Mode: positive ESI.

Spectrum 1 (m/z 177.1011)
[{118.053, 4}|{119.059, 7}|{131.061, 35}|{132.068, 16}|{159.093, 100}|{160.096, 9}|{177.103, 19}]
C10H13N2O+; most likely C10H12N2O as [M+H]+. No structure assigned. Estimated probability 0.90. RT 0.8 min.
Structure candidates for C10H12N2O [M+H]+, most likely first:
- 3-(1H-benzimidazol-2-yl)propan-1-ol, OCCCc1nc2ccccc2[nH]1, p=45%
- not listed, p=55%
Fragment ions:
- 119.059 = C7H7N2+ loss of C3H6O
- 131.061 = C8H7N2+ loss of C2H6O
- 159.093 = C10H11N2+ loss of H2O
- 177.103 = C10H13N2O+ (precursor)

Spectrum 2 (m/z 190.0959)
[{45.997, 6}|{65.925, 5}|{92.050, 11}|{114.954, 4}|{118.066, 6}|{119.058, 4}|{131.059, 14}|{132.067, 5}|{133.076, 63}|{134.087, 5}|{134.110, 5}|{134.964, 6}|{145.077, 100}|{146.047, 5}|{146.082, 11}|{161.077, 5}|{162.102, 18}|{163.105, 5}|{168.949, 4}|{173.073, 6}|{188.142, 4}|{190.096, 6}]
C10H12N3O+; most likely C10H11N3O as [M+H]+. No structure assigned. Estimated probability 0.91. RT 0.6 min.
Structure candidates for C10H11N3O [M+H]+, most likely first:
- N-[2-(1H-benzimidazol-2-yl)ethyl]formamide, O=CNCCc1nc2ccccc2[nH]1, p=12%
- not listed, p=88%
Fragment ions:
- 92.050 = C6H6N+ loss of C4H6N2O
- 118.066 = C8H8N+ loss of C2H4N2O
- 131.059 = C8H7N2+ loss of C2H5NO
- 133.076 = C8H9N2+ loss of C2H3NO
- 145.077 = C9H9N2+ loss of CH3NO
- 162.102 = C9H12N3+ loss of CO
- 190.096 = C10H12N3O+ (precursor)

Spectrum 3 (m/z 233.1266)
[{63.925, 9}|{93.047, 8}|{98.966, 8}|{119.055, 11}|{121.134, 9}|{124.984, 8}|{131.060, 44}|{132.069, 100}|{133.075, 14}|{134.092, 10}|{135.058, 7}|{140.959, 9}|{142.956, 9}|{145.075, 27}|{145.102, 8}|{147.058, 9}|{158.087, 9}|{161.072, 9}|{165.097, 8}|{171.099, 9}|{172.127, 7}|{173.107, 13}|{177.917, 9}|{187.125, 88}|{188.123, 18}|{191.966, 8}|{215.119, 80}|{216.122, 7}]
C13H17N2O2+; most likely C13H16N2O2 as [M+H]+. No structure assigned. Estimated probability 0.95. RT 2.7 min.
Structure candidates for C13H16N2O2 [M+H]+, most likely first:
- Pirmagrel, O=C(O)CCCCCc1cccc2cncn12, p=29%
- 4-(1H-benzimidazol-2-yl)-3,3-dimethylbutanoic acid, CC(C)(CC(=O)O)Cc1nc2ccccc2[nH]1, p=6%
- 6-(1H-benzimidazol-2-yl)hexanoic acid, O=C(O)CCCCCc1nc2ccccc2[nH]1, p=6%
- not listed, p=59%
Fragment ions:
- 131.060 = C8H7N2+
- 145.075 = C9H9N2+ loss of C4H8O2
- 145.102 = C11H13+ loss of C2H4N2O2
- 161.072 = C9H9N2O+ loss of C4H8O
- 173.107 = C11H13N2+ loss of C2H4O2
- 187.125 = C12H15N2+ loss of CH2O2
- 215.119 = C13H15N2O+ loss of H2O

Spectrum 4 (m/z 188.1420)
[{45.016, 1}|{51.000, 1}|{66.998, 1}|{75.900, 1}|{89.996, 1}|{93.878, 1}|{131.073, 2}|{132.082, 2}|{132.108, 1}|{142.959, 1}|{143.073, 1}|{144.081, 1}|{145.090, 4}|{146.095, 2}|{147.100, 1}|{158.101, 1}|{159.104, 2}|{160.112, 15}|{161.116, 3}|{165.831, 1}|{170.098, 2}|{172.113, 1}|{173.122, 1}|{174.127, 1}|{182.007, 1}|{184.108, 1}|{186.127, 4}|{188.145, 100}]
C13H18N+; most likely C13H17N as [M+H]+. No structure assigned. Estimated probability 0.95. RT 3.2 min.
Structure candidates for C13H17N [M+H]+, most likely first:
- 1,2,3,4,5,6,7,8-octahydroacridine, c1c2c(nc3c1CCCC3)CCCC2, p=20%
- 9-methyl-2,3,5,6,7,8-hexahydro-1H-cyclopenta[b]quinoline, Cc1c2c(nc3c1CCC3)CCCC2, p=5%
- 7-methyl-1-azatricyclo[7.3.1.05,13]trideca-5,7,9(13)-triene, Cc1cc2c3c(c1)CCCN3CCC2, p=4%
- not listed, p=71%
Fragment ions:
- 132.082 = C9H10N+ loss of C4H8
- 144.081 = C10H10N+ loss of C3H8
- 146.095 = C10H12N+ loss of C3H6
- 160.112 = C11H14N+ loss of C2H4
- 172.113 = C12H14N+ loss of CH4
- 174.127 = C12H16N+ loss of CH2
- 188.145 = C13H18N+ (precursor)

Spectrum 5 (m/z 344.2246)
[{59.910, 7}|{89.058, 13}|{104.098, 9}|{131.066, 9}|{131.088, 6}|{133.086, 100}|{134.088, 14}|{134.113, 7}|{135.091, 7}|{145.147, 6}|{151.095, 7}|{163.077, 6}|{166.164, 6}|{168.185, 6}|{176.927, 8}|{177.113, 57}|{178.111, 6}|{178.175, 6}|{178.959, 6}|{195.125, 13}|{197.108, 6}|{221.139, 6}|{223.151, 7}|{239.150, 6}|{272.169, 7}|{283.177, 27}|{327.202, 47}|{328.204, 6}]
C14H30O8, seen as [M+NH4]+; assigned to heptaethylene glycol, OCCOCCOCCOCCOCCOCCOCCO. Estimated probability 0.91. RT 2.9 min.
Structure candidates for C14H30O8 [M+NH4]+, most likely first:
- heptaethylene glycol, OCCOCCOCCOCCOCCOCCOCCO, p=91%
- not listed, p=9%
Fragment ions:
- 89.058 = C4H9O2+
- 133.086 = C6H13O3+
- 151.095 = C6H15O4+
- 163.077 = C10H11O2+
- 177.113 = C8H17O4+
- 239.150 = C10H23O6+
- 283.177 = C12H27O7+ loss of C2H7NO
- 327.202 = C14H31O8+ loss of NH3

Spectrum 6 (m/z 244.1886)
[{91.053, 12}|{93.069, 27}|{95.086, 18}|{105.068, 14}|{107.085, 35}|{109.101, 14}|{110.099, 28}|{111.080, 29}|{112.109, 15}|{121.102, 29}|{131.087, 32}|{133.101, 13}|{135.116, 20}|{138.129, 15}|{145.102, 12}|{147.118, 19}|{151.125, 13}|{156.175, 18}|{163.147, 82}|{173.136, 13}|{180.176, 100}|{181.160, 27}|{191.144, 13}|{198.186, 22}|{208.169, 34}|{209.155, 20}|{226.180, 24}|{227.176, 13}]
C13H26NO3+; most likely C13H25NO3 as [M+H]+. No structure assigned. Estimated probability 0.94. RT 5.0 min.
Structure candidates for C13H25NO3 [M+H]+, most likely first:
- 13-amino-13-oxotridecanoic acid, NC(=O)CCCCCCCCCCCC(=O)O (in silico), p=18%
- 12-(methylamino)-12-oxododecanoic acid, CNC(=O)CCCCCCCCCCC(=O)O, p=3%
- not listed, p=79%
Fragment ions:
- 91.053 = C7H7+
- 93.069 = C7H9+
- 95.086 = C7H11+
- 105.068 = C8H9+
- 107.085 = C8H11+
- 109.101 = C8H13+
- 111.080 = C7H11O+
- 121.102 = C9H13+
- 131.087 = C10H11+
- 133.101 = C10H13+
- 135.116 = C10H15+
- 138.129 = C9H16N+
- 145.102 = C11H13+ loss of C2H13NO3
- 147.118 = C11H15+ loss of C2H11NO3
- 156.175 = C10H22N+ loss of C3H4O3
- 163.147 = C12H19+ loss of CH7NO3
- 180.176 = C12H22N+ loss of CH2O2 + H2O
- 181.160 = C12H21O+ loss of CH5NO2
- 191.144 = C13H19O+ loss of 2 H2O + NH3
- 198.186 = C12H24NO+ loss of CH2O2
- 208.169 = C13H22NO+ loss of 2 H2O
- 209.155 = C13H21O2+ loss of H2O + NH3
- 226.180 = C13H24NO2+ loss of H2O

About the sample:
Mass spectrometer: impact
Preparation in this study: Sea surface water extracted on C18 or carbon solid phase; aerosol collected as sea spray; injections of 5-20 uL; reversed-phase LC on Bruker maXis Impact QTOF.
Study design: Marine sea surface water and sea spray aerosol samples were collected over a period of weeks in a mesocosm-type study (CAICE). Surface water was extracted on C18 or carbon (CARB) solid-phase filters and compared with aerosol samples by LC-MS.
Method: injection 20 uL
Extract: C18 solid-phase filter
Material: sea surface water
Project: CAICE CARB C18 Aerosol Headspace Samples Maxis Impact LCMS Runs
Tags: CAICE
Repository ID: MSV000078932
